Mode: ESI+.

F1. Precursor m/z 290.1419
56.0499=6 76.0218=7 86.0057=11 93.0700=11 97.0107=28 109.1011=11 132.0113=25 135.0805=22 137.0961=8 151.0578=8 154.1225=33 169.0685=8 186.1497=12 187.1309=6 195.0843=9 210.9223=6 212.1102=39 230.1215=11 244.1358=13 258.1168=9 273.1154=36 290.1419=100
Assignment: Likely formula C13H23NO4S ([M+H]+, ion C13H24NO4S+). Likely class: Carboxylic acids and derivatives. RT = 206 s.
Peak assignments: 56.0499 = C3H6N+; 76.0218 = C2H6NS+; 86.0057 = C3H4NS+; 93.0700 = C7H9+; 97.0107 = C5H5S+; 109.1011 = C8H13+; 132.0113 = C4H6NO2S+; 135.0805 = C9H11O+; 137.0961 = C9H13O+; 151.0578 = C9H11S+; 154.1225 = C9H16NO+; 169.0685 = C9H13OS+; 186.1497 = C10H20NO2+; 195.0843 = C11H15OS+; 212.1102 = C11H18NOS+; 230.1215 = C11H20NO2S+; 244.1358 = C12H22NO2S+; 258.1168 = C12H20NO3S+; 273.1154 = C13H21O4S+; 290.1419 = C13H24NO4S+ precursor
Structure candidates for C13H23NO4S [M+H]+, most likely first: COC(=O)CCCCCCCC1NC(C(=O)O)CS1 (in silico) 19%; none of these 81%

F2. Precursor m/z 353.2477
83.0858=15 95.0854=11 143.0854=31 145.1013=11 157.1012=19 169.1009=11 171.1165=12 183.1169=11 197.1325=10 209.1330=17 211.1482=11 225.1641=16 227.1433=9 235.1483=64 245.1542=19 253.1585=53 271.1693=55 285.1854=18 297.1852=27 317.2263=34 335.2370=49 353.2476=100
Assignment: Composition C24H33O2+; not identified further. Likely class: Steroids and steroid derivatives. RT = 276 s.
Peak assignments: 83.0858 = C6H11+; 95.0854 = C7H11+; 143.0854 = C11H11+; 145.1013 = C11H13+; 157.1012 = C12H13+; 169.1009 = C13H13+; 171.1165 = C13H15+; 183.1169 = C14H15+; 197.1325 = C15H17+; 209.1330 = C16H17+; 211.1482 = C16H19+; 225.1641 = C17H21+; 227.1433 = C16H19O+; 235.1483 = C18H19+; 245.1542 = C16H21O2+; 253.1585 = C18H21O+; 271.1693 = C18H23O2+; 285.1854 = C19H25O2+; 297.1852 = C20H25O2+; 317.2263 = C24H29+; 335.2370 = C24H31O+; 353.2476 = C24H33O2+ precursor

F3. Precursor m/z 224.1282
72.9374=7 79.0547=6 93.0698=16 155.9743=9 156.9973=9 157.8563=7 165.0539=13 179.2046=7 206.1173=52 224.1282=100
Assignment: Composition C12H18NO3+; not identified further. RT = 130 s.
Peak assignments: 79.0547 = C6H7+; 93.0698 = C7H9+; 165.0539 = C9H9O3+; 206.1173 = C12H16NO2+; 224.1282 = C12H18NO3+ precursor

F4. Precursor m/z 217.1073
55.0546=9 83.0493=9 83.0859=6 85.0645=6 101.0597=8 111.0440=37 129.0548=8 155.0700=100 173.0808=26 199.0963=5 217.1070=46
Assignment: Composition C10H17O5+; not identified further. RT = 166 s.
Peak assignments: 55.0546 = C4H7+; 83.0493 = C5H7O+; 83.0859 = C6H11+; 85.0645 = C5H9O+; 101.0597 = C5H9O2+; 111.0440 = C6H7O2+; 129.0548 = C6H9O3+; 155.0700 = C8H11O3+; 173.0808 = C8H13O4+; 199.0963 = C10H15O4+; 217.1070 = C10H17O5+ precursor

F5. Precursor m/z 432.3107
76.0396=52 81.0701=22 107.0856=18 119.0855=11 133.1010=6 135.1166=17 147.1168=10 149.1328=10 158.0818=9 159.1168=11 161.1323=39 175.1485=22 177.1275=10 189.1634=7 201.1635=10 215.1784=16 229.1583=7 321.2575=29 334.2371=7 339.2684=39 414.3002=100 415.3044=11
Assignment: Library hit: Glycoursodeoxycholic acid; C26H43NO5; [M+H-H2O]+; CC(CCC(=O)NCC(=O)O)C1CCC2C3C(O)CC4CC(O)CCC4(C)C3CCC12C. RT = 272 s.
Peak assignments: 76.0396 = C2H6NO2+; 81.0701 = C6H9+; 107.0856 = C8H11+; 119.0855 = C9H11+; 133.1010 = C10H13+; 135.1166 = C10H15+; 147.1168 = C11H15+; 149.1328 = C11H17+; 158.0818 = C7H12NO3+ from *C(C)CCC(=O)NCC(=O)O; 159.1168 = C12H15+; 161.1323 = C12H17+; 175.1485 = C13H19+; 177.1275 = C12H17O+; 189.1634 = C14H21+; 201.1635 = C15H21+; 229.1583 = C16H21O+; 321.2575 = C24H33+; 339.2684 = C24H35O+; 414.3002 = C26H40NO3+

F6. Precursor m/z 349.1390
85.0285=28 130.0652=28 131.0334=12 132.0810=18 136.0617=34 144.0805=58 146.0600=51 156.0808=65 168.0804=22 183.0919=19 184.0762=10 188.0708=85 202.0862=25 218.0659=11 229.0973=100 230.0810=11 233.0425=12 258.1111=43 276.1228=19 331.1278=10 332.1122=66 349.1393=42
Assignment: Composition C17H21N2O6+; not identified further. RT = 50 s.
Peak assignments: 85.0285 = C4H5O2+; 130.0652 = C9H8N+; 131.0334 = C5H7O4+; 132.0810 = C9H10N+; 144.0805 = C10H10N+; 146.0600 = C9H8NO+; 156.0808 = C11H10N+; 168.0804 = C12H10N+; 183.0919 = C12H11N2+; 184.0762 = C12H10NO+; 188.0708 = C11H10NO2+; 202.0862 = C12H12NO2+; 218.0659 = C8H12NO6+; 229.0973 = C13H13N2O2+; 230.0810 = C13H12NO3+; 276.1228 = C15H18NO4+; 331.1278 = C17H19N2O5+; 332.1122 = C17H18NO6+; 349.1393 = C17H21N2O6+ precursor

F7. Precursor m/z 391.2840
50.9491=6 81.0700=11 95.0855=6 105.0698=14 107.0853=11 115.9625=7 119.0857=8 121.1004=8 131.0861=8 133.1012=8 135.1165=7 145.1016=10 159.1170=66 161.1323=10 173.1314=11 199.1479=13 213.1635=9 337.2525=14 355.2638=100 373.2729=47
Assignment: Composition C24H39O4+; not identified further. Likely class: Steroids and steroid derivatives. RT = 314 s.
Peak assignments: 81.0700 = C6H9+; 95.0855 = C7H11+; 105.0698 = C8H9+; 107.0853 = C8H11+; 119.0857 = C9H11+; 121.1004 = C9H13+; 131.0861 = C10H11+; 133.1012 = C10H13+; 135.1165 = C10H15+; 145.1016 = C11H13+; 159.1170 = C12H15+; 161.1323 = C12H17+; 199.1479 = C15H19+; 213.1635 = C16H21+; 337.2525 = C24H33O+; 355.2638 = C24H35O2+; 373.2729 = C24H37O3+

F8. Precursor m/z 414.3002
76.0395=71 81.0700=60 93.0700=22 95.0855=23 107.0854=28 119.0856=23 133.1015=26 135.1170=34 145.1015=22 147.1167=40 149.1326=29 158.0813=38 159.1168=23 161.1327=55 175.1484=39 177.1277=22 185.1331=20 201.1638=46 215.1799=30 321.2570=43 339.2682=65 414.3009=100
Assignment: Composition C26H40NO3+; not identified further. Likely class: Steroids and steroid derivatives. RT = 272 s.
Peak assignments: 76.0395 = C2H6NO2+; 81.0700 = C6H9+; 93.0700 = C7H9+; 95.0855 = C7H11+; 107.0854 = C8H11+; 119.0856 = C9H11+; 133.1015 = C10H13+; 135.1170 = C10H15+; 145.1015 = C11H13+; 147.1167 = C11H15+; 149.1326 = C11H17+; 158.0813 = C7H12NO3+; 159.1168 = C12H15+; 161.1327 = C12H17+; 175.1484 = C13H19+; 177.1277 = C12H17O+; 185.1331 = C14H17+; 201.1638 = C15H21+; 215.1799 = C16H23+; 321.2570 = C24H33+; 339.2682 = C24H35O+; 414.3009 = C26H40NO3+ precursor

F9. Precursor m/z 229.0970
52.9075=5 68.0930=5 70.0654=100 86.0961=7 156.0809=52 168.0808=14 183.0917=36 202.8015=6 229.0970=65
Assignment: Composition C13H13N2O2+; not identified further. RT = 48 s.
Peak assignments: 70.0654 = C4H8N+; 156.0809 = C11H10N+; 168.0808 = C12H10N+; 183.0917 = C12H11N2+; 229.0970 = C13H13N2O2+ precursor

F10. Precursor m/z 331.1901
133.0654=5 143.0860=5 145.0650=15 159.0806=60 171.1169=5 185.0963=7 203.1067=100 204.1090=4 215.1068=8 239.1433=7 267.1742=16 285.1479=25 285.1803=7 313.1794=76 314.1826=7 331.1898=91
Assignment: Composition C20H27O4+; not identified further. RT = 276 s.
Peak assignments: 133.0654 = C9H9O+; 143.0860 = C11H11+; 145.0650 = C10H9O+; 159.0806 = C11H11O+; 171.1169 = C13H15+; 185.0963 = C13H13O+; 203.1067 = C13H15O2+; 215.1068 = C14H15O2+; 239.1433 = C17H19O+; 267.1742 = C19H23O+; 285.1479 = C18H21O3+; 313.1794 = C20H25O3+; 331.1898 = C20H27O4+ precursor

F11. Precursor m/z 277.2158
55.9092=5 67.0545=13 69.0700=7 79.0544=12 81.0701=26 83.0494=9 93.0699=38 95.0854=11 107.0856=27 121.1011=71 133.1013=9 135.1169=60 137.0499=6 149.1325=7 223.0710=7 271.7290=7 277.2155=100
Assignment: Composition C18H29O2+; not identified further. Likely class: Fatty Acyls. RT = 374 s.
Peak assignments: 67.0545 = C5H7+; 69.0700 = C5H9+; 79.0544 = C6H7+; 81.0701 = C6H9+; 83.0494 = C5H7O+; 93.0699 = C7H9+; 95.0854 = C7H11+; 107.0856 = C8H11+; 121.1011 = C9H13+; 133.1013 = C10H13+; 135.1169 = C10H15+; 149.1325 = C11H17+; 277.2155 = C18H29O2+ precursor

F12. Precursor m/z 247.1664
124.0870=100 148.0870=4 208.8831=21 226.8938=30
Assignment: Composition C12H19N6+; not identified further. Another ion of the same compound would help confirm this. RT = 709 s.
Peak assignments: 124.0870 = C6H10N3+; 148.0870 = C8H10N3+

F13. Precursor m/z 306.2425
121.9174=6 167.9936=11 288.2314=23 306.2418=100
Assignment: Composition C19H32NO2+; not identified further. RT = 271 s.
Peak assignments: 288.2314 = C19H30NO+; 306.2418 = C19H32NO2+ precursor

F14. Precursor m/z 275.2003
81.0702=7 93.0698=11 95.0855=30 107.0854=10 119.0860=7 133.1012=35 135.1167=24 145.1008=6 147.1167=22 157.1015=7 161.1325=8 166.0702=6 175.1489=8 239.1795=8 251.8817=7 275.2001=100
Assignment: Composition C18H27O2+; not identified further. RT = 340 s.
Peak assignments: 81.0702 = C6H9+; 93.0698 = C7H9+; 95.0855 = C7H11+; 107.0854 = C8H11+; 119.0860 = C9H11+; 133.1012 = C10H13+; 135.1167 = C10H15+; 145.1008 = C11H13+; 147.1167 = C11H15+; 157.1015 = C12H13+; 161.1325 = C12H17+; 175.1489 = C13H19+; 239.1795 = C18H23+; 275.2001 = C18H27O2+ precursor

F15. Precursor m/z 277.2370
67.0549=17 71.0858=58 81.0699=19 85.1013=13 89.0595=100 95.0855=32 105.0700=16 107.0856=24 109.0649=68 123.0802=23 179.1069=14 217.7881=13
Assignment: Likely formula C15H32O4 ([M+H]+, ion C15H33O4+). RT = 353 s.
Peak assignments: 67.0549 = C5H7+; 71.0858 = C5H11+; 81.0699 = C6H9+; 85.1013 = C6H13+; 95.0855 = C7H11+; 105.0700 = C8H9+; 107.0856 = C8H11+; 109.0649 = C7H9O+; 123.0802 = C8H11O+

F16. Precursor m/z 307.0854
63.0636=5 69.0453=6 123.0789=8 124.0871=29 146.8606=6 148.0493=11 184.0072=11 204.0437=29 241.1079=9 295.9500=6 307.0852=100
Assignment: Likely formula C13H14N4O3S ([M+H]+, ion C13H15N4O3S+). RT = 141 s.
Peak assignments: 69.0453 = C3H5N2+; 123.0789 = C6H9N3+•; 124.0871 = C6H10N3+; 184.0072 = C7H6NO3S+; 204.0437 = C6H10N3O3S+; 241.1079 = C13H13N4O+; 307.0852 = C13H15N4O3S+ precursor
Structure candidates for C13H14N4O3S [M+H]+, most likely first: Cc1cc(C)nc(NS(=O)(=O)c2ccc(NC=O)cc2)n1 45%; formylsulfamethin, Cc1cc(NS(=O)(=O)c2ccc(NC=O)cc2)nc(C)n1 11%; C=Nc1ccc(S(=O)(=O)Nc2nc(C)cc(C)n2)cc1O (in silico) 3%; none of these 41%

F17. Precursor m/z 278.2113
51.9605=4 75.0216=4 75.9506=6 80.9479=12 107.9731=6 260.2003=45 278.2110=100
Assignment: Composition C17H28NO2+; not identified further. RT = 227 s.
Peak assignments: 260.2003 = C17H26NO+; 278.2110 = C17H28NO2+ precursor
Structure candidates for C17H27NO2 [M+H]+, most likely first: CC1CC(O)C23CC4CN(C)CCC4C2C(=O)CC3C1 9%; CC1CC2CC(=O)C3CCCN4CCCCC23C4(O)C1 4%; none of these 87%

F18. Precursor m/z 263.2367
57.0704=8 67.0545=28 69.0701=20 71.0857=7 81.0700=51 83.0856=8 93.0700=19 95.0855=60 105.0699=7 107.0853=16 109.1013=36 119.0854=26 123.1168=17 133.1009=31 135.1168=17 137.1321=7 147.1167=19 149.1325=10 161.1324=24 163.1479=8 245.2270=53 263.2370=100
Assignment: Composition C18H31O+; not identified further. Likely class: Fatty Acyls. RT = 436 s.
Peak assignments: 57.0704 = C4H9+; 67.0545 = C5H7+; 69.0701 = C5H9+; 71.0857 = C5H11+; 81.0700 = C6H9+; 83.0856 = C6H11+; 93.0700 = C7H9+; 95.0855 = C7H11+; 105.0699 = C8H9+; 107.0853 = C8H11+; 109.1013 = C8H13+; 119.0854 = C9H11+; 123.1168 = C9H15+; 133.1009 = C10H13+; 135.1168 = C10H15+; 137.1321 = C10H17+; 147.1167 = C11H15+; 149.1325 = C11H17+; 161.1324 = C12H17+; 163.1479 = C12H19+; 245.2270 = C18H29+; 263.2370 = C18H31O+ precursor

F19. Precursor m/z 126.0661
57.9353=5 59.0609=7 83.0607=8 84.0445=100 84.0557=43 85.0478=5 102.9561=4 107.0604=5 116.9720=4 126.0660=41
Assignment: Likely formula C5H7N3O ([M+H]+, ion C5H8N3O+). RT = 705 s.
Peak assignments: 59.0609 = C2H7N2+; 83.0607 = C4H7N2+; 84.0445 = C4H6NO+; 84.0557 = C3H6N3+; 126.0660 = C5H8N3O+ precursor
Structure candidates for C5H7N3O [M+H]+, most likely first: 2-amino-4-hydroxy-6-methylpyrimidine, Cc1cc(O)nc(N)n1 44%; none of these 56%

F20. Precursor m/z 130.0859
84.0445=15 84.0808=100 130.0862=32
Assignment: Composition C6H12NO2+; not identified further. RT = 14 s.
Peak assignments: 84.0445 = C4H6NO+; 84.0808 = C5H10N+; 130.0862 = C6H12NO2+ precursor

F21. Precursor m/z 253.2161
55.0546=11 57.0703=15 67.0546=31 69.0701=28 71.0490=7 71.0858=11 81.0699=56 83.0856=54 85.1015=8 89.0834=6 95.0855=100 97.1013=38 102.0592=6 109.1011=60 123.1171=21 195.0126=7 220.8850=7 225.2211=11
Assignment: Composition C16H29O2+; not identified further. Likely class: Fatty Acyls. RT = 418 s.
Peak assignments: 55.0546 = C4H7+; 57.0703 = C4H9+; 67.0546 = C5H7+; 69.0701 = C5H9+; 71.0490 = C4H7O+; 71.0858 = C5H11+; 81.0699 = C6H9+; 83.0856 = C6H11+; 85.1015 = C6H13+; 95.0855 = C7H11+; 97.1013 = C7H13+; 109.1011 = C8H13+; 123.1171 = C9H15+; 225.2211 = C15H29O+

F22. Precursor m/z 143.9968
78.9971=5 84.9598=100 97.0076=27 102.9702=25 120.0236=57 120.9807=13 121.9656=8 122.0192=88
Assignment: No annotation. RT = 185 s

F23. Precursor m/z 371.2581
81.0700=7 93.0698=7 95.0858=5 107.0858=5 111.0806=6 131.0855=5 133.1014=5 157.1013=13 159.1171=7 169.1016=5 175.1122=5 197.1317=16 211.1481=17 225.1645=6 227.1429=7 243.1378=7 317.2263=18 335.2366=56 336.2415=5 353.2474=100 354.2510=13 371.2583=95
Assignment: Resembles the [M+H-H2O]+ spectrum of 12-Ketolithocholic acid (CC(CCC(=O)O)C1CCC2C3CCC4CC(O)CCC4(C)C3CC(=O)C12C, m/z 373.2737); the precursor differs by -H2. Ion formula C24H35O3+. The scaffold is a hypothesis. RT = 277 s.
Peak assignments: 81.0700 = C6H9+; 93.0698 = C7H9+; 95.0858 = C7H11+; 107.0858 = C8H11+; 131.0855 = C10H11+; 133.1014 = C10H13+; 157.1013 = C12H13+; 159.1171 = C12H15+; 197.1317 = C15H17+; 211.1481 = C16H19+; 225.1645 = C17H21+; 227.1429 = C16H19O+; 317.2263 = C24H29+; 335.2366 = C24H31O+; 353.2474 = C24H33O2+; 371.2583 = C24H35O3+ precursor

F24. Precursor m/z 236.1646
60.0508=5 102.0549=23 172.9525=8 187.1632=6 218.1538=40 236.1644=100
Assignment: Composition C14H22NO2+; not identified further. RT = 167 s.
Peak assignments: 102.0549 = C4H8NO2+; 218.1538 = C14H20NO+; 236.1644 = C14H22NO2+ precursor
Structure candidates for C14H21NO2 [M+H]+, most likely first: N,O-Didesmethyltramadol, CNCC1CCCCC1(O)c1cccc(O)c1 21%; none of these 79%

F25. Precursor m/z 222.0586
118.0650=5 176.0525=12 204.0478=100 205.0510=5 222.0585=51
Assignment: Composition C11H12NO2S+; not identified further. RT = 204 s.
Peak assignments: 118.0650 = C8H8N+; 176.0525 = C10H10NS+; 204.0478 = C11H10NOS+; 222.0585 = C11H12NO2S+ precursor
Structure candidates for C11H11NO2S [M+H]+, most likely first: 4-(1,3-benzothiazol-2-yl)butanoic acid, O=C(O)CCCc1nc2ccccc2s1 25%; none of these 75%

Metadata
Source: Rattus norvegicus
Mass spectrometer: Q Exactive
Study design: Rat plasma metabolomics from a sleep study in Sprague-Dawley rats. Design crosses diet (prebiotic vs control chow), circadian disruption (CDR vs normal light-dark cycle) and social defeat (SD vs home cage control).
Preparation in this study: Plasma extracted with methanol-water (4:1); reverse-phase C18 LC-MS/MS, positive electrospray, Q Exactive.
Sample metadata: material: blood plasma; latitude and longitude as deposited: 40.10 N, 102.50 W; strain: Sprague-Dawley; treatment: prebiotic diet; time: day 60; method: C18 reverse phase, positive mode, Q Exactive; extract: methanol-water (4:1); light cycle: normal light-dark
Study: ONR Primary - Rat - plasma
